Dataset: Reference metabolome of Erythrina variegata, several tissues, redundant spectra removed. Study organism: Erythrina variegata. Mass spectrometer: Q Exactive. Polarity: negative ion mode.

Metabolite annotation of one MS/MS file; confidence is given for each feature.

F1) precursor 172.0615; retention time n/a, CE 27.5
71.0138 50 C3H3O2-
74.0247 59 C2H4NO2- (loss of C5H6O2)
84.0455 34 C4H6NO- (loss of C3H4O3)
96.9931 21 C4HO3- (loss of C3H9NO)
112.0404 42 C5H6NO2- (loss of C2H4O2)
112.9880 21 C4HO4- (loss of C3H9N)
130.0509 100 C5H8NO3- (loss of C2H2O)
134.0472 60
142.9985 20
172.0614 46 C7H10NO4- (precursor)
Result: The ion is C7H10NO4-. Estimated probability 0.99.

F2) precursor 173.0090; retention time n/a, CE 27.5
55.0188 8 C3H3O-
59.0137 9 C2H3O2- acetate or sugar cross-ring ion
71.0138 100 C3H3O2-
83.0139 13 C4H3O2- (loss of C2H2O4)
99.0088 38 C4H3O3- (loss of C2H2O3)
111.0090 13 C5H3O3- (loss of CH2O3)
112.9881 56 C4HO4- from *C1OC(=O)C(=O)C1=O
124.9881 28
142.9986 94 C5H3O5- (loss of CH2O)
173.0090 14 C6H5O6- (precursor)
Result: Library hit: Dehydroascorbic acid; C6H6O6; [M-H]-; O=C1OC(C(O)CO)C(=O)C1=O. (Organoheterocyclic compounds > Lactones)

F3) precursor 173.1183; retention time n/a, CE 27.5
67.0189 1 C4H3O-
93.0346 3 C6H5O- (loss of C3H12O2)
125.0974 1 C8H13O- (loss of CH4O2)
127.1129 10 C8H15O- (loss of CH2O2)
155.1077 2 C9H15O2- (loss of H2O)
159.0324 1
171.1030 1
173.1182 100 C9H17O3- (precursor)
Result: The ion is C9H17O3-. Estimated probability 1.00.

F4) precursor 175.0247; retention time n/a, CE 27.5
59.0137 48 C2H3O2-
71.0138 33 C3H3O2-
87.0086 26 C3H3O3- (loss of C3H4O3)
100.9880 100 C3HO4- (loss of C3H6O2)
115.0037 54 C4H3O4- (loss of C2H4O2)
117.0193 16 C4H5O4- (loss of C2H2O2)
127.9752 87 C4O5-•
142.9983 20 C5H3O5- (loss of CH4O)
148.9857 24
175.0244 14 C6H7O6- (precursor)
Result: The ion is C6H7O6-. Estimated probability 0.99.

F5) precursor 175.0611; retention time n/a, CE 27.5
59.0137 4 C2H3O2- acetate or sugar cross-ring ion
85.0658 43 C5H9O- (loss of C2H2O4)
113.0608 39 C6H9O2- (loss of CH2O3)
115.0400 100 C5H7O3- from *C(O)(C(=O)O)C(C)C
131.0713 9 C6H11O3- (loss of CO2)
157.0504 10 C7H9O4- (loss of H2O)
175.0610 65 C7H11O5- (precursor)
Result: Neutral formula C7H12O5 ([M-H]-); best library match 2-Isopropylmalic acid, SMILES CC(C)C(O)(CC(=O)O)C(=O)O. Class: Fatty Acyls.

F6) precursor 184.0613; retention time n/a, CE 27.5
59.0138 56 C2H3O2-
71.0138 14 C3H3O2-
84.0455 9 C4H6NO-
97.0167 5
112.0404 100 C5H6NO2- (loss of C3H4O2)
122.0610 8 C7H8NO- (loss of CH2O3)
124.0403 79 C6H6NO2- (loss of C2H4O2)
140.0717 40 C7H10NO2- (loss of CO2)
166.0508 5 C8H8NO3- (loss of H2O)
184.0614 84 C8H10NO4- (precursor)
Result: The ion is C8H10NO4-. Estimated probability 1.00.

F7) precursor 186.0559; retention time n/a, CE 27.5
142.0661 100 C10H8N- (loss of CO2)
143.0695 3
186.0559 3 C11H8NO2- (precursor)
Result: Likely formula C11H9NO2 ([M-H]-, ion C11H8NO2-). Likely class: Indoles and derivatives. Estimated probability 0.98.
Ranked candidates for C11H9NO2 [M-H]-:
Indoleacrylic acid, O=C(O)C=Cc1c[nH]c2ccccc12 (41%)
1-methyl-1,4-dihydrofuro[3,4-b]indol-3-one, CC1OC(=O)c2[nH]c3ccccc3c21 (4%)
other (55%)

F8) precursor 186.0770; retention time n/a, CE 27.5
58.0297 37 C2H4NO-
59.0138 55 C2H3O2-
83.0503 22 C5H7O-
112.0404 68 C5H6NO2- (loss of C3H6O2)
114.0924 31 C6H12NO- (loss of C2O3)
124.0768 32 C7H10NO- (loss of CH2O3)
142.0873 20 C7H12NO2- (loss of CO2)
144.0665 61 C6H10NO3- (loss of C2H2O)
168.0665 36 C8H10NO3- (loss of H2O)
186.0770 100 C8H12NO4- (precursor)
Result: The ion is C8H12NO4-. Estimated probability 0.99.

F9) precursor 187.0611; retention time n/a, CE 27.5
59.0137 100 C2H3O2-
83.0503 4
125.0609 3
127.0404 2
143.0713 29 C7H11O3- (loss of CO2)
187.0612 7 C8H11O5- (precursor)
Result: Likely formula C8H12O5 ([M-H]-, ion C8H11O5-). Estimated probability 0.95.

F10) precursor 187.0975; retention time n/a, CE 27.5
57.0345 3 C3H5O-
97.0659 12 C6H9O- (loss of C3H6O3)
123.0816 6 C8H11O- (loss of CH2O2 + H2O)
125.0972 100 C8H13O- (loss of CH2O3)
126.1005 3
169.0867 3 C9H13O3- (loss of H2O)
187.0975 52 C9H15O4- (precursor)
Result: Neutral formula C9H16O4 ([M-H]-); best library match Azelaic acid, SMILES O=C(O)CCCCCCCC(=O)O. (Lipids and lipid-like molecules / Fatty Acyls)

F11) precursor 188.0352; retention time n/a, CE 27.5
127.0765 4
129.0557 5
144.0455 100 C9H6NO- (loss of CO2)
145.0488 3
188.0351 5 C10H6NO3- (precursor)
Result: Likely formula C10H7NO3 ([M-H]-, ion C10H6NO3-). Estimated probability 0.99.
Ranked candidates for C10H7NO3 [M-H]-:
Kynurenic acid, O=C(O)c1cc(=O)c2ccccc2[nH]1 (36%)
4-oxo-1H-quinoline-3-carboxylic acid, O=C(O)c1cnc2ccccc2c1O (4%)
other (60%)

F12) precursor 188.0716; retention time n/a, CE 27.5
70.0297 83 C3H4NO-
91.0554 5 C7H7- (loss of C4H3NO2)
101.0397 2
117.0346 100 C8H5O- (loss of C3H5NO)
117.0710 12 C9H9- (loss of C2HNO2)
118.0381 2
118.0663 22 C8H8N- (loss of C3H2O2)
144.0819 32 C10H10N- (loss of CO2)
160.0769 3
188.0716 19 C11H10NO2- (precursor)
Result: The ion is C11H10NO2-. Estimated probability 1.00.

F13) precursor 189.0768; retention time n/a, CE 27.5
59.0140 3 C2H3O2-
71.0502 3 C4H7O-
99.0815 34 C6H11O- (loss of C2H2O4)
127.0765 33 C7H11O2- (loss of CH2O3)
129.0558 100 C6H9O3- (loss of C2H4O2)
145.0871 6 C7H13O3- (loss of CO2)
171.0660 6 C8H11O4- (loss of H2O)
189.0768 59 C8H13O5- (precursor)
Result: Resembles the [M-H]- spectrum of 2-Isopropylmalic acid (CC(C)C(O)(CC(=O)O)C(=O)O, m/z 175.0612); the precursor differs by +CH2. Likely C8H14O5, observed as [M-H]-. Likely change: one more CH2 (methylated form or homolog).

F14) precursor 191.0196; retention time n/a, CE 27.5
57.0345 7 C3H5O-
67.0190 4
71.0139 2
85.0294 25 C4H5O2-
87.0087 50 C3H3O3-
111.0087 100 C5H3O3- (loss of CH4O4)
129.0193 8 C5H5O4- (loss of CH2O3)
173.0087 3 C6H5O6- (loss of H2O)
191.0197 15 C6H7O7- (precursor)
Result: Neutral formula C6H8O7 ([M-H]-); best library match Citric acid, SMILES O=C(O)CC(O)(CC(=O)O)C(=O)O. Class: Carboxylic acids and derivatives.

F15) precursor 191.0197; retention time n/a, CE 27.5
57.0345 8 C3H5O-
59.0137 6
67.0189 4
71.0138 3
85.0295 29 C4H5O2-
87.0088 50 C3H3O3-
101.0609 4
111.0088 100 C5H3O3- (loss of CH4O4)
129.0194 8 C5H5O4- (loss of CH2O3)
191.0200 13 C6H7O7- (precursor)
Result: Putatively Citric acid (C6H8O7, [M-H]-): O=C(O)CC(O)(CC(=O)O)C(=O)O. Compound class: Carboxylic acids and derivatives.

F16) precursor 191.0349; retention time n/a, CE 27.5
59.0138 13 C2H3O2-
85.0294 4
87.0088 4 C3H3O3-
111.0088 7 C5H3O3- (loss of C5H4O)
121.0295 100 C7H5O2- (loss of C3H2O2)
122.0327 3
147.0450 7 C9H7O2- (loss of CO2)
176.0112 2
191.0351 10 C10H7O4- (precursor)
Result: Likely formula C10H8O4 ([M-H]-, ion C10H7O4-). Estimated probability 0.96.

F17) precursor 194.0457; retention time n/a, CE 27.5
59.0138 8 C2H3O2-
106.0662 100 C7H8N- (loss of C2O4)
107.0695 2
108.0455 2
150.0560 30 C8H8NO2- (loss of CO2)
194.0452 7 C9H8NO4- (precursor)
Result: Likely formula C9H9NO4 ([M-H]-, ion C9H8NO4-). Estimated probability 0.96.

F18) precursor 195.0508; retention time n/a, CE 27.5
59.0138 24 C2H3O2-
71.0138 11 C3H3O2-
75.0087 100 C2H3O3-
85.0296 10 C4H5O2-
87.0087 11 C3H3O3-
89.0244 9 C3H5O3-
99.0087 8 C4H3O3- (loss of C2H8O4)
129.0193 33 C5H5O4- (loss of CH6O3)
159.0298 15 C6H7O5- (loss of 2 H2O)
195.0508 92 C6H11O7- (precursor)
Result: Formula C6H12O7, ion [M-H]-. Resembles Gluconic acid (O=C(O)C(O)C(O)C(O)C(O)CO) but not peak for peak; possibly an isomer. Class: Organic oxygen compounds > Organooxygen compounds.

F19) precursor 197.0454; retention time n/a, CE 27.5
109.0295 5 C6H5O2- (loss of C3H4O3)
123.0090 2
136.0165 2
137.0244 39 C7H5O3- (loss of C2H4O2)
165.0192 100 C8H5O4- (loss of CH4O)
166.0223 2
182.0218 3
197.0464 2 C9H9O5- (precursor)
Result: The ion is C9H9O5-. Estimated probability 1.00.

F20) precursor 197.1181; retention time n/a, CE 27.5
61.9882 2
103.9765 2
153.0922 2 C9H13O2- (loss of C2H4O)
153.1284 4 C10H17O- (loss of CO2)
160.8421 5
162.8390 11
169.1233 14 C10H17O2- (loss of CO)
179.1076 2 C11H15O2- (loss of H2O)
182.0221 2
197.1181 100 C11H17O3- (precursor)
Result: The ion is C11H17O3-. Estimated probability 1.00.

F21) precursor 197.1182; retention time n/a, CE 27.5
97.0658 12 C6H9O-
99.0816 3
153.1284 100 C10H17O- (loss of CO2)
154.1314 3
160.8420 5
162.8391 14
179.1076 22 C11H15O2- (loss of H2O)
197.1181 11 C11H17O3- (precursor)
Result: Likely formula C11H18O3 ([M-H]-, ion C11H17O3-). Estimated probability 0.99.
Ranked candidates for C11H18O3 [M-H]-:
5-hydroxy-3,4-dimethyl-5-pentylfuran-2-one, CCCCCC1(O)OC(=O)C(C)=C1C (42%)
5-hexanoyl-5-methyloxolan-2-one, CCCCCC(=O)C1(C)CCC(=O)O1 (12%)
other (46%)

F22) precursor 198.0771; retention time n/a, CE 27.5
61.9883 4
108.0455 2
122.0611 4
124.0768 100 C7H10NO- (loss of C2H2O3)
125.0801 2
136.0768 63 C8H10NO- (loss of CH2O3)
162.8389 4
168.0666 13 C8H10NO3- (loss of CH2O)
180.0665 72 C9H10NO3- (loss of H2O)
198.0769 12 C9H12NO4- (precursor)
Result: Likely formula C9H13NO4 ([M-H]-, ion C9H12NO4-). Estimated probability 0.98.

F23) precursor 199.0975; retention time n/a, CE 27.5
71.0137 4
73.0294 7 C3H5O2-
85.0295 5 C4H5O2-
112.0532 8
127.1127 5 C8H15O- (loss of C2O3)
129.0196 4 C5H5O4- (loss of C5H10)
130.0271 38
137.0971 10 C9H13O- (loss of CH2O3)
155.1077 100 C9H15O2- (loss of CO2)
199.0976 7 C10H15O4- (precursor)
Result: Likely formula C10H16O4 ([M-H]-, ion C10H15O4-). Estimated probability 0.99.

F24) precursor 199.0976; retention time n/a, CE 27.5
137.0972 6 C9H13O- (loss of CH2O3)
155.1077 100 C9H15O2- (loss of CO2)
156.1108 3
199.0975 11 C10H15O4- (precursor)
Result: Likely formula C10H16O4 ([M-H]-, ion C10H15O4-). Estimated probability 1.00.
Ranked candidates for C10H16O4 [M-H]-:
2,7-dimethyloct-4-enedioic acid, CC(CC=CCC(C)C(=O)O)C(=O)O (11%)
2,6R-Dimethyl-2E-octen-1,8-dioic acid, CC(=CCCC(C)CC(=O)O)C(=O)O (7%)
other (82%)

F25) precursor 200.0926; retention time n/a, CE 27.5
57.0345 3
59.0138 9 C2H3O2-
72.0454 9 C3H6NO-
126.0926 5 C7H12NO- (loss of C2H2O3)
128.1080 100 C7H14NO- (loss of C2O3)
129.1117 2
154.0872 34 C8H12NO2- (loss of CH2O2)
156.1028 40 C8H14NO2- (loss of CO2)
183.1136 5
200.0924 35 C9H14NO4- (precursor)
Result: The ion is C9H14NO4-. Estimated probability 1.00.

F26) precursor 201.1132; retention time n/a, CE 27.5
57.0345 5 C3H5O-
59.0138 2
111.0815 5 C7H11O- (loss of C3H6O3)
139.1128 97 C9H15O- (loss of CH2O3)
140.1161 3
183.1025 52 C10H15O3- (loss of H2O)
201.1131 100 C10H17O4- (precursor)
Result: C10H18O4, seen as [M-H]-. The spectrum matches Sebacic acid, O=C(O)CCCCCCCCC(=O)O (MSI level 2). (Lipids and lipid-like molecules > Fatty Acyls)

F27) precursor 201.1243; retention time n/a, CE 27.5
59.0137 7
74.0247 9 C2H4NO2-
82.0298 8 C4H4NO-
84.0454 19 C4H6NO-
127.0876 7 C6H11N2O- (loss of C3H6O2)
128.0353 17 C5H6NO3- (loss of C4H11N)
155.1190 6 C8H15N2O- (loss of CH2O2)
157.1344 11 C8H17N2O- (loss of CO2)
183.1137 72 C9H15N2O2- (loss of H2O)
201.1244 100 C9H17N2O3- (precursor)
Result: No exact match. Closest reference: Theanine, CCN=C(O)CCC(N)C(=O)O ([M-H]- 173.0932), shifted by +28.0313 (+C2H4). Formula C9H18N2O3, [M-H]-.

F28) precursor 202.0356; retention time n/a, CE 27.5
71.0138 31 C3H3O2-
74.0247 61 C2H4NO2-
85.0294 27 C4H5O2-
86.0611 30 C4H8NO-
88.0403 54 C3H6NO2-
96.0455 43 C5H6NO-
114.0197 28 C4H4NO3- (loss of C3H4O3)
140.0354 26 C6H6NO3- (loss of CH2O3)
156.0302 100 C6H6NO4- (loss of CH2O2)
184.0249 38 C7H6NO5- (loss of H2O)
Result: The ion is C7H8NO6-. Estimated probability 1.00.

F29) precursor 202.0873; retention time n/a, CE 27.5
59.0138 5 C2H3O2-
116.0506 100 C8H6N- (loss of C4H6O2)
117.0540 2
202.0872 6 C12H12NO2- (precursor)
Result: Likely formula C12H13NO2 ([M-H]-, ion C12H12NO2-). Likely class: Indoles and derivatives. Estimated probability 0.98.
Ranked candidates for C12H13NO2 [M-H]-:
Indole-3-butyric acid, O=C(O)CCCc1c[nH]c2ccccc12 (48%)
other (52%)

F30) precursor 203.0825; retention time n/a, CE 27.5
59.0138 2
72.0091 27 C2H2NO2-
74.0247 32 C2H4NO2- glycinate
116.0506 100 C8H6N- from *c1c[nH]c2ccccc12
117.0540 2
130.0662 3 C9H8N- from *Cc1c[nH]c2ccccc12
142.0662 27 C10H8N- (loss of CH3NO2)
159.0926 22 C10H11N2- (loss of CO2)
186.0555 4 C11H8NO2- (loss of NH3)
203.0826 72 C11H11N2O2- (precursor)
Result: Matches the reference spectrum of Tryptophan. Formula C11H12N2O2, ion [M-H]-, structure c1(CC(N)C(=O)O)c[nH]c2ccccc12. Belongs to Organoheterocyclic compounds / Indoles and derivatives.
